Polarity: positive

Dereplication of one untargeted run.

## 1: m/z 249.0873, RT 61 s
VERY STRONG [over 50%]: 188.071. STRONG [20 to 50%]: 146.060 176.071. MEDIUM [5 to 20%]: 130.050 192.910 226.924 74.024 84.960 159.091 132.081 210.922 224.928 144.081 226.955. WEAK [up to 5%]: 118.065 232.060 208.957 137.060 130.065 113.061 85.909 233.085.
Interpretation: Likely formula C12H12N2O4 ([M+H]+, ion C12H13N2O4+).
Candidates for C12H12N2O4 [M+H]+, with the chance of each: 3-(2-amino-2-carboxyethyl)indole-1-carboxylic acid, NC(Cc1cn(C(=O)O)c2ccccc12)C(=O)O: 0.35; 2-(carboxyamino)-3-(1H-indol-3-yl)propanoic acid, O=C(O)NC(Cc1c[nH]c2ccccc12)C(=O)O: 0.14; none of these: 0.51
Annotated peaks: 74.024: C2H4NO2+; 118.065: C8H8N+; 130.050: C5H8NO3+; 132.081: C9H10N+; 144.081: C10H10N+; 146.060: C9H8NO+; 159.091: C10H11N2+ (C2H2O4 lost); 176.071: C10H10NO2+ (C2H3NO2 lost); 188.071: C11H10NO2+ (CH3NO2 lost); 232.060: C12H10NO4+ (NH3 lost)

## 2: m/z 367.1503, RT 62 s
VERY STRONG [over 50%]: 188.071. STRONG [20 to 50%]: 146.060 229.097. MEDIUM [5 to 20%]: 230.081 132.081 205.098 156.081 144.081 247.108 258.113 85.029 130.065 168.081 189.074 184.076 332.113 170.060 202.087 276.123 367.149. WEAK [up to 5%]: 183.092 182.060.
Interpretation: C17H22N2O7, [M+H]+: 1-beta-D-Glucopyranosyl-L-tryptophan or an isomer (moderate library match). NC(Cc1cn(C2OC(CO)C(O)C(O)C2O)c2ccccc12)C(=O)O.
Annotated peaks: 85.029: C4H5O2+; 130.065: C9H8N+; 132.081: C9H10N+; 144.081: C10H10N+; 146.060: C9H8NO+; 156.081: C11H10N+; 168.081: C12H10N+; 170.060: C11H8NO+; 182.060: C12H8NO+; 183.092: C12H11N2+; 184.076: C12H10NO+; 188.071: C11H10NO2+; 202.087: C12H12NO2+; 229.097: C13H13N2O2+; 230.081: C13H12NO3+; 258.113: C15H16NO3+; 276.123: C15H18NO4+ (C2H5NO3 lost); 332.113: C17H18NO6+ (H2O + NH3 lost); 367.149: C17H23N2O7+ (precursor)

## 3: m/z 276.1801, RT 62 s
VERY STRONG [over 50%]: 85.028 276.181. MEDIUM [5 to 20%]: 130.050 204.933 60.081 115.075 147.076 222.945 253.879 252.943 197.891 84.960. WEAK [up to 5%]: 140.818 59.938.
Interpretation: [M+H]+ of CAR 6:0;O, C13H25NO5 (rule-based lipid annotation).
Annotated peaks: 60.081: C3H10N+; 85.028: C4H5O2+; 115.075: C6H11O2+; 130.050: C5H8NO3+; 276.181: C13H26NO5+ (precursor)

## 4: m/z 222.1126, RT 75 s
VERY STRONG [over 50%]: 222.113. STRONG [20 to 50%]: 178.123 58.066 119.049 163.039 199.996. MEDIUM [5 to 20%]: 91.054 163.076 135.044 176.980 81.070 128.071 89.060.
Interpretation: Ion formula probably C12H16NO3+.
Annotated peaks: 58.066: C3H8N+; 81.070: C6H9+; 91.054: C7H7+; 119.049: C8H7O+; 128.071: C6H10NO2+ (C6H6O lost); 135.044: C8H7O2+ (C4H9NO lost); 163.039: C9H7O3+ (C3H9N lost); 163.076: C10H11O2+ (C2H5NO lost); 178.123: C11H16NO+ (CO2 lost); 222.113: C12H16NO3+ (precursor)

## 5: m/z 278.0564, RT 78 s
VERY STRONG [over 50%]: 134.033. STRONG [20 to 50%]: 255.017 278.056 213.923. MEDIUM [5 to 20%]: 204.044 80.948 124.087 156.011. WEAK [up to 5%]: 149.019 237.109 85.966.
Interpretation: Unassigned.

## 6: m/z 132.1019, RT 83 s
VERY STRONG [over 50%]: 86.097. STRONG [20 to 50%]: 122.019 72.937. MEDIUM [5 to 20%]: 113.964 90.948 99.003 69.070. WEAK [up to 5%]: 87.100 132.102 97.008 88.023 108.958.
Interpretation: Likely formula C6H13NO2 ([M+H]+, ion C6H14NO2+).
Candidates for C6H13NO2 [M+H]+, with the chance of each: Leucine, CC(C)CC(N)C(=O)O: 0.29; Isoleucine, CCC(C)C(N)C(=O)O: 0.12; Norleucine, CCCCC(N)C(=O)O: 0.05; none of these: 0.54
Annotated peaks: 69.070: C5H9+ (CH5NO2 lost); 86.097: C5H12N+ (CH2O2 lost); 132.102: C6H14NO2+ (precursor)

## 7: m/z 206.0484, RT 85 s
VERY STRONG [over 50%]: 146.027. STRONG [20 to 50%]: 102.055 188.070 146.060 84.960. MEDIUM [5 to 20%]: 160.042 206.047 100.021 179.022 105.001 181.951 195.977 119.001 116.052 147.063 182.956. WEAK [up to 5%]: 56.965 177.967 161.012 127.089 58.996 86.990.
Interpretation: Likely formula C7H11NO4S ([M+H]+, ion C7H12NO4S+).
Candidates for C7H11NO4S [M+H]+, with the chance of each: CC1(CC(=O)O)NC(C(=O)O)CS1 (in silico): 0.08; COC(=O)C1(C)NC(C(=O)O)CS1 (in silico): 0.04; none of these: 0.88
Annotated peaks: 58.996: C2H3S+; 86.990: C3H3OS+; 100.021: C4H6NS+; 102.055: C4H8NO2+; 105.001: C3H5O2S+; 116.052: C5H10NS+ (C2H2O4 lost); 146.027: C5H8NO2S+ (C2H4O2 lost); 160.042: C6H10NO2S+ (CH2O2 lost); 206.047: C7H12NO4S+ (precursor)

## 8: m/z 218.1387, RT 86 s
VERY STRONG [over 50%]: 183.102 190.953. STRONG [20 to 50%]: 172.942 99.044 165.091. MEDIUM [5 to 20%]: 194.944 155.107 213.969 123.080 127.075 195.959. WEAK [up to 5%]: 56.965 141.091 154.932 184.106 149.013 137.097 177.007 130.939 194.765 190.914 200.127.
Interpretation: Likely formula C10H16O4 ([M+NH4]+, ion C10H20NO4+).
Candidates for C10H16O4 [M+NH4]+, with the chance of each: 6,9-dioxo-decanoic acid, CC(=O)CCC(=O)CCCCC(=O)O: 0.18; none of these: 0.82
Annotated peaks: 99.044: C5H7O2+; 123.080: C8H11O+ (C2H9NO3 lost); 127.075: C7H11O2+ (C3H9NO2 lost); 155.107: C9H15O2+ (CH5NO2 lost); 165.091: C10H13O2+ (2 H2O + NH3 lost); 183.102: C10H15O3+ (H2O + NH3 lost)

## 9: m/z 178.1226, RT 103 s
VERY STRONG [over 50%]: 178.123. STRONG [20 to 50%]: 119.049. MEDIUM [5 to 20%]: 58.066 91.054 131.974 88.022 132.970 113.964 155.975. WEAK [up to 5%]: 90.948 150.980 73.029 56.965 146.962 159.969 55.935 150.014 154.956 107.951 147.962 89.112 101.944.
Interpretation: Composition C11H16NO+; not identified further.
Candidates for C11H16NO [M]+, with the chance of each: (2-formylphenyl)methyl-trimethylazanium, C[N+](C)(C)Cc1ccccc1C=O: 0.30; (3-formylphenyl)methyl-trimethylazanium, C[N+](C)(C)Cc1cccc(C=O)c1: 0.27; trimethyl(phenacyl)azanium, C[N+](C)(C)CC(=O)c1ccccc1: 0.10; (4-formylphenyl)methyl-trimethylazanium, C[N+](C)(C)Cc1ccc(C=O)cc1: 0.08; none of these: 0.25
Annotated peaks: 58.066: C3H8N+; 91.054: C7H7+ (C4H9NO lost); 119.049: C8H7O+ (C3H9N lost); 178.123: C11H16NO+ (precursor)

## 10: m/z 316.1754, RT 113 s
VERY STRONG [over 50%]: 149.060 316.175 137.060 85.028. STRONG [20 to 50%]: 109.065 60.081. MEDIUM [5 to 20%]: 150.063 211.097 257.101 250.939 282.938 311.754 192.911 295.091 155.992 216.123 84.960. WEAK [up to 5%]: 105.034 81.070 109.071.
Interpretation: Lipid: CAR 8:2;O2 (C15H25NO6, [M+H]+).
Annotated peaks: 60.081: C3H10N+; 81.070: C6H9+; 85.028: C4H5O2+; 105.034: C7H5O+; 109.065: C7H9O+; 137.060: C8H9O2+; 149.060: C9H9O2+; 211.097: C11H15O4+; 216.123: C10H18NO4+; 316.175: C15H26NO6+ (precursor)

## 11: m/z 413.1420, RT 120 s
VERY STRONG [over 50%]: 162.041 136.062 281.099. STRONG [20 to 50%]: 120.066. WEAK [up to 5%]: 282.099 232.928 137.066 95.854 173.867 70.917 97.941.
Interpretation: [M+H]+, C15H20N6O8, CC(O)C(NC(=O)Nc1ncnc2c1ncn2C1OC(CO)C(O)C1O)C(=O)O, N6-Threonylcarbamoyladenosine [level 2].
Annotated peaks: 120.066: C4H10NO3+ from *NC(C(=O)O)C(C)O; 136.062: C5H6N5+ protonated adenine; 162.041: C6H4N5O+; 281.099: C10H13N6O4+ from *n1cnc2c(NC(=O)NC(C(=O)O)C(C)O)ncnc21

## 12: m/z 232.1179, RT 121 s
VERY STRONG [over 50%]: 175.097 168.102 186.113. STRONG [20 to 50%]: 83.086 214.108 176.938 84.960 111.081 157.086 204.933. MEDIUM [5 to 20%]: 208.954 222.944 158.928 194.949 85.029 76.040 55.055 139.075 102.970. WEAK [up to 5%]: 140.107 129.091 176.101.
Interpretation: Formula C10H17NO5, ion [M+H]+. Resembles Suberyl glycine (C(CCCCC(=O)O)CC(O)=NCC(=O)O) but not peak for peak; possibly an isomer.
Annotated peaks: 55.055: C4H7+; 76.040: C2H6NO2+; 83.086: C6H11+; 111.081: C7H11O+; 129.091: C7H13O2+; 139.075: C8H11O2+ (C2H7NO3 lost); 140.107: C8H14NO+ (C2H4O4 lost); 157.086: C8H13O3+ (C2H5NO2 lost); 168.102: C9H14NO2+ (CH2O2 + H2O lost); 175.097: C8H15O4+ (C2H3NO lost); 186.113: C9H16NO3+ (CH2O2 lost); 214.108: C10H16NO4+ (H2O lost)
